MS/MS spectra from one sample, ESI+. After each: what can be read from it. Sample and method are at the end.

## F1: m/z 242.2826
57.0701 100 C4H9+
71.0861 27 C5H11+
100.1122 25 C6H14N+
59.0687 21
108.0768 18
108.9773 10
70.0669 9
77.0394 7
58.0683 7
170.0982 7
119.0725 7
55.0524 3
200.0911 3
Identity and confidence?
Composition C16H36N+; not identified further. Eluted at 218 s.

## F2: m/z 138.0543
65.0385 100 C5H5+ loss of C2H3NO2
78.0328 76 C5H4N+ loss of C2H4O2
51.0234 61 C4H3+ loss of C3H5NO2
79.0405 60
80.0464 45
92.0478 35
53.0378 34 C4H5+ loss of C3H3NO2
52.0314 31
66.0472 25
51.9390 23
110.0571 21
65.0117 20
94.0666 19
93.0416 17
93.0543 16
67.0509 13
56.0496 11 C3H6N+ loss of C4H2O2
122.0591 10
What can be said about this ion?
Composition C7H8NO2+; not identified further. Eluted at 218 s.

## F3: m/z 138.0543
92.0480 100 C6H6N+ loss of CH2O2
52.0309 100
79.0406 99
65.0391 90 C5H5+ loss of C2H3NO2
78.0320 89
66.0450 77
53.0386 72 C4H5+ loss of C3H3NO2
94.0660 62 C6H8N+ loss of CO2
93.0554 44
66.0341 33 C4H4N+ loss of C3H4O2
80.0497 27 C5H6N+ loss of C2H2O2
77.0271 23
51.0247 20
54.0400 19
52.0164 18
80.0403 18
56.0371 10
60.9487 5
Annotation?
Composition C7H8NO2+; not identified further. Eluted at 219 s.

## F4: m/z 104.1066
58.0650 100 C3H8N+ loss of C2H6O
60.0798 15 C3H10N+ loss of C2H4O
74.9218 13
59.0660 11
50.0157 4
Identity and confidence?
Composition C5H14NO+; not identified further. Eluted at 220 s.

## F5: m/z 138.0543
65.0389 100 C5H5+ loss of C2H3NO2
67.0551 53 C5H7+ loss of C2HNO2
92.0493 52 C6H6N+ loss of CH2O2
94.0658 49 C6H8N+ loss of CO2
93.0571 48
79.0401 45
51.0218 45 C4H3+ loss of C3H5NO2
78.0343 37 C5H4N+ loss of C2H4O2
52.0301 22
80.0451 19
53.0385 19 C4H5+ loss of C3H3NO2
66.0312 15
68.0508 11 C4H6N+ loss of C3H2O2
66.0443 9
67.0403 8
95.0724 8
138.0517 7
54.0329 6
Identity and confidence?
Composition C7H8NO2+; not identified further. Eluted at 224 s.

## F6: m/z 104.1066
58.0658 100 C3H8N+ loss of C2H6O
60.0817 13 C3H10N+ loss of C2H4O
64.0307 12
51.0103 11
76.9394 9
74.9212 6
91.9248 3
Which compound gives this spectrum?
Composition C5H14NO+; not identified further. Eluted at 224 s.

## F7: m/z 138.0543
78.0342 100 C5H4N+ loss of C2H4O2
94.0644 63 C6H8N+ loss of CO2
65.0426 52
51.0222 52 C4H3+ loss of C3H5NO2
52.0321 51
93.0592 43
66.0343 37 C4H4N+ loss of C3H4O2
67.0413 37
53.0419 29
92.0489 28 C6H6N+ loss of CH2O2
79.0421 28
77.0267 24
66.0461 21
58.0632 20
60.9501 16
81.0568 13
95.0606 10
53.0016 7 C3HO+ loss of C4H7NO
Best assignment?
Composition C7H8NO2+; not identified further. Eluted at 224 s.

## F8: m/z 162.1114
58.0649 100 C3H8N+
59.0721 78
60.0818 55 C3H10N+
56.9652 34
121.0848 34 C5H13O3+ loss of C2H3N
102.0898 34 C5H12NO+ loss of C2H4O2
102.9517 32
77.0368 31
57.0346 23 C3H5O+
79.0530 20 C6H7+ loss of CH9NO3
88.0413 11
75.9269 10
120.0789 9
121.9709 8
Annotation?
Composition C7H16NO3+; not identified further. Eluted at 225 s.

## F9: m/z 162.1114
58.0646 100 C3H8N+
102.9513 31
57.0565 25
102.0897 18
59.0723 18
108.0673 17
100.9369 15
85.0298 13 C4H5O2+ loss of C3H11NO
57.0302 13
60.0796 12 C3H10N+
61.0276 11 C2H5O2+
61.0838 11
74.9208 9
76.9361 8
144.0804 7
104.9657 6
90.9544 6
56.9627 5
Which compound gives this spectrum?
Composition C7H16NO3+; not identified further. Eluted at 227 s.

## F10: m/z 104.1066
58.0659 100 C3H8N+ loss of C2H6O
74.9197 46
62.0122 20
60.0817 12 C3H10N+ loss of C2H4O
79.0404 6
Best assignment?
Composition C5H14NO+; not identified further. Eluted at 227 s.

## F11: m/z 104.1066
58.0659 100 C3H8N+ loss of C2H6O
59.0700 16
77.0376 12
57.0511 11
60.0805 5 C3H10N+ loss of C2H4O
Best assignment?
Composition C5H14NO+; not identified further. Eluted at 228 s.

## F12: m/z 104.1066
58.0648 100 C3H8N+ loss of C2H6O
65.0365 20
60.0799 19 C3H10N+ loss of C2H4O
74.9204 9
78.0308 6
Annotation?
Composition C5H14NO+; not identified further. Class: Organonitrogen compounds. Eluted at 229 s.

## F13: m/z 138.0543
79.0421 100
65.0397 98 C5H5+ loss of C2H3NO2
53.0386 95 C4H5+ loss of C3H3NO2
51.0222 57 C4H3+ loss of C3H5NO2
66.0364 57
92.0487 51 C6H6N+ loss of CH2O2
93.0574 46
78.0332 39 C5H4N+ loss of C2H4O2
52.0302 38
94.0652 33 C6H8N+ loss of CO2
54.0437 23
53.0252 16
67.0456 13
120.0770 12
95.0719 10
80.9864 8
Which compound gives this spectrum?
Composition C7H8NO2+; not identified further. Eluted at 229 s.

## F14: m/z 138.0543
65.0382 100 C5H5+ loss of C2H3NO2
66.0333 39 C4H4N+ loss of C3H4O2
78.0352 33 C5H4N+ loss of C2H4O2
53.0389 32 C4H5+ loss of C3H3NO2
92.0488 25 C6H6N+ loss of CH2O2
94.0646 18 C6H8N+ loss of CO2
93.0568 17
78.0147 15
52.0308 15
80.0512 14
83.0241 12
67.0424 11
51.0211 11
56.0503 10 C3H6N+ loss of C4H2O2
79.0400 8
82.9361 6
53.0240 5
59.9513 4
Best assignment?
Composition C7H8NO2+; not identified further. Eluted at 231 s.

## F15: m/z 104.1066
58.0660 100 C3H8N+ loss of C2H6O
60.0803 11 C3H10N+ loss of C2H4O
56.0497 11 C3H6N+ loss of C2H8O
74.9197 8
59.0694 4
90.9158 4
What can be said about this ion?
Composition C5H14NO+; not identified further. Class: Organonitrogen compounds. Eluted at 231 s.

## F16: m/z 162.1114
58.0663 100 C3H8N+
60.0816 78 C3H10N+
100.9370 33
88.9346 31
57.0328 25 C3H5O+
91.0515 21
116.0440 17
55.0164 14 C3H3O+
59.0704 13
90.9056 12
106.0631 12
88.0393 10 C3H6NO2+ loss of C4H10O
74.9240 6
What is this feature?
Composition C7H16NO3+; not identified further. Eluted at 232 s.

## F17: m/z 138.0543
92.0498 100 C6H6N+ loss of CH2O2
78.0337 74 C5H4N+ loss of C2H4O2
65.0380 71 C5H5+ loss of C2H3NO2
53.0364 55
52.0299 52
80.0485 50 C5H6N+ loss of C2H2O2
79.0410 39
93.0569 33
66.0315 29
82.0642 26 C5H8N+ loss of C2O2
51.0208 24
95.0674 19
66.0469 14
97.0759 14
79.0248 14
81.9335 13
110.0975 12
94.0672 10
Annotation?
Composition C7H8NO2+; not identified further. Class: Pyridines and derivatives. Eluted at 233 s.

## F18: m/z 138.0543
65.0386 100 C5H5+ loss of C2H3NO2
78.0335 59 C5H4N+ loss of C2H4O2
66.0453 41
51.0231 41 C4H3+ loss of C3H5NO2
92.0534 35
79.0428 34
53.0373 33 C4H5+ loss of C3H3NO2
94.0653 29 C6H8N+ loss of CO2
67.0552 26 C5H7+ loss of C2HNO2
93.0570 23
67.0409 17
66.0347 12 C4H4N+ loss of C3H4O2
80.0492 10 C5H6N+ loss of C2H2O2
52.0309 9
55.9354 6
82.0690 6
56.9433 3
Which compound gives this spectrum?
Composition C7H8NO2+; not identified further. Eluted at 233 s.

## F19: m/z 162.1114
58.0657 100 C3H8N+
60.0804 66 C3H10N+
59.0745 49
102.0916 18 C5H12NO+ loss of C2H4O2
102.9513 12
121.0759 10
104.9686 10
57.0349 8 C3H5O+
120.0785 6
70.0653 5 C4H8N+ loss of C3H8O3
Best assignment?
Composition C7H16NO3+; not identified further. Eluted at 234 s.

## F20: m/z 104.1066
58.0663 100 C3H8N+ loss of C2H6O
74.9217 26
71.0725 22
60.0838 17
53.0379 8 C4H5+ loss of CH9NO
What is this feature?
Composition C5H14NO+; not identified further. Eluted at 234 s.

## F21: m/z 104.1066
58.0640 100 C3H8N+ loss of C2H6O
60.0829 12
88.9320 9
74.9173 4
Annotation?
Composition C5H14NO+; not identified further. Eluted at 235 s.

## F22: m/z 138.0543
53.0389 100 C4H5+ loss of C3H3NO2
79.0404 77
66.0338 69 C4H4N+ loss of C3H4O2
92.0511 54
52.0294 50
78.0335 48 C5H4N+ loss of C2H4O2
51.0213 46
94.0673 46
62.9459 43
93.0559 41
65.0374 40 C5H5+ loss of C2H3NO2
80.0494 33 C5H6N+ loss of C2H2O2
105.0183 31
67.0425 29
100.0731 25
65.0483 22
67.0260 19
95.0729 8
What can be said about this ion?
Composition C7H8NO2+; not identified further. Eluted at 235 s.

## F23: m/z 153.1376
109.0763 100 C6H9N2+ loss of C3H8
55.0544 85 C4H7+ loss of C5H10N2
69.0719 71
54.0334 68 C3H4N+ loss of C6H13N
95.0599 66 C5H7N2+ loss of C4H10
111.0924 53 C6H11N2+ loss of C3H6
58.0661 51 C3H8N+ loss of C6H9N
153.1400 50 C9H17N2+ (precursor)
68.0482 39 C4H6N+ loss of C5H11N
96.0836 36
98.0838 33
84.0664 30
83.0603 29 C4H7N2+ loss of C5H10
69.0566 26
90.9036 25
94.0491 19
79.0528 19 C6H7+ loss of C3H10N2
56.0475 18
What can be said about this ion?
Composition C9H17N2+; not identified further. Class: Azepanes. Eluted at 237 s.

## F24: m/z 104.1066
58.0663 100 C3H8N+ loss of C2H6O
60.0806 29 C3H10N+ loss of C2H4O
51.0206 22
67.0438 13
59.0664 8
74.9205 7
79.0400 4
Best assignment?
Composition C5H14NO+; not identified further. Eluted at 237 s.

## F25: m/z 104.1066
58.0655 100 C3H8N+ loss of C2H6O
74.9214 18
60.0796 13 C3H10N+ loss of C2H4O
59.0609 8
78.0458 6
57.0610 5
76.9394 4
87.9260 4
Which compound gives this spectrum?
Composition C5H14NO+; not identified further. Eluted at 238 s.

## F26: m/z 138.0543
78.0337 100 C5H4N+ loss of C2H4O2
65.0402 90
79.0423 76
53.0378 73 C4H5+ loss of C3H3NO2
94.0650 71 C6H8N+ loss of CO2
93.0592 65
92.0520 55
52.0309 37
80.0515 36
67.0553 28 C5H7+ loss of C2HNO2
66.0350 20 C4H4N+ loss of C3H4O2
51.0219 19 C4H3+ loss of C3H5NO2
69.0315 12
67.0410 8
122.0565 5
79.0831 3
Which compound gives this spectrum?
Composition C7H8NO2+; not identified further. Class: Pyridines and derivatives. Eluted at 238 s.

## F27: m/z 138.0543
53.0398 100 C4H5+ loss of C3H3NO2
51.0221 92 C4H3+ loss of C3H5NO2
79.0418 90
66.0329 59 C4H4N+ loss of C3H4O2
78.0336 56 C5H4N+ loss of C2H4O2
65.0389 48 C5H5+ loss of C2H3NO2
92.0475 43
93.0577 38
52.0301 36
66.0448 34
67.0537 27 C5H7+ loss of C2HNO2
94.0613 20
72.9353 14
53.0270 13
60.9523 11
Best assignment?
Composition C7H8NO2+; not identified further. Eluted at 238 s.

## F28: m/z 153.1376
55.0546 100 C4H7+ loss of C5H10N2
69.0706 73 C5H9+ loss of C4H8N2
109.0765 72 C6H9N2+ loss of C3H8
153.1389 71 C9H17N2+ (precursor)
98.0831 60
96.0834 59
111.0913 51 C6H11N2+ loss of C3H6
68.0510 44
95.0598 32
97.0770 31 C5H9N2+ loss of C4H8
112.0969 24
58.0534 23
84.0679 20
69.0580 18
77.0378 16
67.0418 15
125.1095 13
58.0643 11
Identity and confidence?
[M+H]+ of C9H16N2. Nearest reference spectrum 1,8-Diazabicyclo[5.4.0]undec-7-ene, C1CCC2=NCCCN2CC1; the fit is partial, so an isomer is as likely. Eluted at 239 s.

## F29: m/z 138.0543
65.0376 100 C5H5+ loss of C2H3NO2
78.0341 94 C5H4N+ loss of C2H4O2
51.0247 65
92.0496 58 C6H6N+ loss of CH2O2
53.0399 37 C4H5+ loss of C3H3NO2
94.0666 34
66.0325 33 C4H4N+ loss of C3H4O2
52.0295 28
93.0569 28
67.0526 24
60.9495 22
52.0169 18 C3H2N+ loss of C4H6O2
80.0487 16 C5H6N+ loss of C2H2O2
79.0374 12
123.0899 8
68.0567 7
What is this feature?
Composition C7H8NO2+; not identified further. Eluted at 239 s.

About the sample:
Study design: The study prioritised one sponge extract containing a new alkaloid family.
Run type: standard
Method: UPLC-QTOF MS/MS, Agilent 6545
Study: Marine Specimens Lab
